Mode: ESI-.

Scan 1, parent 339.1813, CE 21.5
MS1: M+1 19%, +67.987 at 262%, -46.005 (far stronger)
327.655 15
295.063 37
293.175 100 C17H25O4- loss of CH2O2
274.178 19
248.824 23
236.105 64 C13H16O4-•
221.154 32 C14H21O2-
190.928 21
60.070 15
-> The ion is C18H27O6-. Elutes at 1.3 min.

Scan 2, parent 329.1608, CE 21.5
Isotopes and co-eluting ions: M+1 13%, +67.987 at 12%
329.159 44 C16H25O7- precursor
293.176 63
283.155 67 C15H23O5- loss of CH2O2
239.165 100 C14H23O3- loss of C2H2O4
221.154 78 C14H21O2-
216.269 20
81.074 19
-> The ion is C16H25O7-. Elutes at 1.3 min.

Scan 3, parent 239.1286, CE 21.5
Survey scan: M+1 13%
239.129 25 C13H19O4- precursor
195.138 100 C12H19O2- loss of CO2
154.062 14
101.059 5
-> C13H19O4-; most likely C13H20O4 as [M-H]-. No structure assigned. Elutes at 1.4 min.
Possible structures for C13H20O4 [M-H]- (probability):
  CC(C)CC(=O)C1=C(O)C(CC(C)C)OC1=O 0.07
  CC(C)(C)C(=O)C1(O)OC(=O)C=C1C(C)(C)C (in silico) 0.07
  none of these 0.86

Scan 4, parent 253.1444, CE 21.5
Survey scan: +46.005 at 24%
253.145 100 C14H21O4- precursor
245.733 2
209.190 8
209.154 23 C13H21O2- loss of CO2
-> The ion is C14H21O4-. Elutes at 1.4 min.

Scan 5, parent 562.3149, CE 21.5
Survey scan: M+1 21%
502.294 92 C25H45NO7P- loss of C2H4O2
277.217 100 C18H29O2-
277.186 3
242.080 5 C7H17NO6P-
-> Fragments are those of a lysophosphatidylcholine. Mass fits LPC 18:3, C26H48NO7P, as [M+HCOO]-. Double-bond position and branching are not determined. Elutes at 1.4 min.

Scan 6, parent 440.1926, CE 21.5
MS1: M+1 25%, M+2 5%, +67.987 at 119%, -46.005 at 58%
394.187 23 C20H28NO7- loss of CH2O2
334.166 100 C18H24NO5-
294.171 3
-> The ion is C21H30NO9-. Elutes at 1.5 min.

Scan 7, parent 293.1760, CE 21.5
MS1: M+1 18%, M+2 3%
293.176 37 C17H25O4- precursor
275.202 5
236.105 100 C13H16O4-•
221.154 60 C14H21O2- loss of C3H4O2
220.147 7
71.012 7
-> The ion is C17H25O4-. Elutes at 1.5 min.

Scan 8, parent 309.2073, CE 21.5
309.208 100 C18H29O4- precursor
291.197 85 C18H27O3- loss of H2O
265.218 12 C17H29O2- loss of CO2
209.155 3 C13H21O2-
209.118 12 C12H17O3-
193.122 17 C12H17O2-
171.102 35 C9H15O3-
155.106 26
137.096 10
99.007 6
-> C18H29O4-; most likely C18H30O4 as [M-H]-. No structure assigned. Elutes at 1.5 min.

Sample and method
Organism: Solanum lycopersicum
Acquired on: Thermo Q Exactive Plus Orbitrap
Treatment: control (no waterlogging)
Method: C30 reversed phase, negative mode
Strain: Moneymaker
Material: roots
Extract: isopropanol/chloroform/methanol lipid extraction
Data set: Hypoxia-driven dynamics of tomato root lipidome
